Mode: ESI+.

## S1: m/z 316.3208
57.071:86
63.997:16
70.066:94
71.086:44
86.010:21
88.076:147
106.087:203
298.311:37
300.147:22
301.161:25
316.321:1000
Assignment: Ion formula C19H42NO2+; adduct and structure open. Eluted at 5.4 min.
Assigned peaks: 316.321 C19H42NO2+ (precursor); 71.086 C5H11+; 57.071 C4H9+

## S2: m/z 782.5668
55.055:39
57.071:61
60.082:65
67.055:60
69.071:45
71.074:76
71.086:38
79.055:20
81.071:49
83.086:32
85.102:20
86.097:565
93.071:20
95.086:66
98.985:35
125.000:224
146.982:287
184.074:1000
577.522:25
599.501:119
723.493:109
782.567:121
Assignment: Ion formula C42H82NNaO8P+; adduct and structure open. Likely class: Glycerophospholipids. Eluted at 5.4 min.
Assigned peaks: 782.567 C42H82NNaO8P+ (precursor); 146.982 C2H5NaO4P+; 95.086 C7H11+; 86.097 C5H12N+; 81.071 C6H9+; 69.071 C5H9+; 67.055 C5H7+; 60.082 C3H10N+; 57.071 C4H9+

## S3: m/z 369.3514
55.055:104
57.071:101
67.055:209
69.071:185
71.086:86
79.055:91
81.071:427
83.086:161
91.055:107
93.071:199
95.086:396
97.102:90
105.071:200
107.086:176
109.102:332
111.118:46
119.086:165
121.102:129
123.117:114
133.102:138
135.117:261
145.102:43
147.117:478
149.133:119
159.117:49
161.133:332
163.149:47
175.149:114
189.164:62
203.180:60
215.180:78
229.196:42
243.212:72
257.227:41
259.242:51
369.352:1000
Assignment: Ion formula C27H45+; adduct and structure open. Eluted at 5.4 min.
Assigned peaks: 369.352 C27H45+ (precursor); 243.212 C18H27+ (loss of C9H18); 229.196 C17H25+ (loss of C10H20); 215.180 C16H23+ (loss of C11H22); 203.180 C15H23+ (loss of C12H22); 189.164 C14H21+ (loss of C13H24); 175.149 C13H19+ (loss of C14H26); 163.149 C12H19+; 161.133 C12H17+; 159.117 C12H15+; 149.133 C11H17+; 147.117 C11H15+; 145.102 C11H13+; 135.117 C10H15+; 133.102 C10H13+; 123.117 C9H15+; 121.102 C9H13+; 119.086 C9H11+; 111.118 C8H15+; 109.102 C8H13+; 107.086 C8H11+; 105.071 C8H9+; 97.102 C7H13+; 95.086 C7H11+; 93.071 C7H9+; 91.055 C7H7+; 83.086 C6H11+; 81.071 C6H9+; 79.055 C6H7+; 71.086 C5H11+; 69.071 C5H9+; 67.055 C5H7+; 57.071 C4H9+; 55.055 C4H7+

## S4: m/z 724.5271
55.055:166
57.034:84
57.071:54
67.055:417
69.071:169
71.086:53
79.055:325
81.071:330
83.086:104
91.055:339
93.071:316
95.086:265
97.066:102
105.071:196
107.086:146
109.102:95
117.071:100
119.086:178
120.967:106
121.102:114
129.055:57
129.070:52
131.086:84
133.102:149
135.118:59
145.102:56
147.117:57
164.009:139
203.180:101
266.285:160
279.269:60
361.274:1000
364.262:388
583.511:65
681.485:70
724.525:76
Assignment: Lipid PE O-36:5 (C41H74NO7P, [M+H]+); chains and positions are not fixed. Eluted at 5.4 min.
Assigned peaks: 724.525 C41H75NO7P+ (precursor); 583.511 C39H67O3+ (loss of C2H8NO4P); 364.262 C18H39NO4P+; 361.274 C23H37O3+; 279.269 C19H35O+; 266.285 C18H36N+; 203.180 C15H23+; 147.117 C11H15+; 145.102 C11H13+; 135.118 C10H15+; 133.102 C10H13+; 131.086 C10H11+; 129.070 C10H9+; 129.055 C6H9O3+; 121.102 C9H13+; 119.086 C9H11+; 117.071 C9H9+; 109.102 C8H13+; 107.086 C8H11+; 105.071 C8H9+; 97.066 C6H9O+; 95.086 C7H11+; 93.071 C7H9+; 91.055 C7H7+; 83.086 C6H11+; 81.071 C6H9+; 79.055 C6H7+; 71.086 C5H11+; 69.071 C5H9+; 67.055 C5H7+; 57.071 C4H9+; 57.034 C3H5O+; 55.055 C4H7+

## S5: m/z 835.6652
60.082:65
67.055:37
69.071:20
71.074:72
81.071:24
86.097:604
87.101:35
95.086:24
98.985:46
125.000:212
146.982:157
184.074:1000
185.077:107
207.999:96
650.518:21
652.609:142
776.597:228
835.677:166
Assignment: Ion formula C47H93N2NaO6P+; adduct and structure open. Eluted at 5.4 min.
Assigned peaks: 835.677 C47H93N2NaO6P+ (precursor); 776.597 C44H84NNaO6P+ (loss of C3H9N); 207.999 C3H8NNaO6P+; 146.982 C2H5NaO4P+; 86.097 C5H12N+; 60.082 C3H10N+

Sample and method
Sample origin: Mus musculus
Acquired on: Q Exactive Plus
Run details: health: healthy; extract: methanol-water then dichloromethane-methanol; material: lung tissue; latitude and longitude as deposited: 35.19 N, 97.44 W; method: C8 reverse phase, positive polarity, ddMS2, Q Exactive Plus; treatment: uninfected control
Title: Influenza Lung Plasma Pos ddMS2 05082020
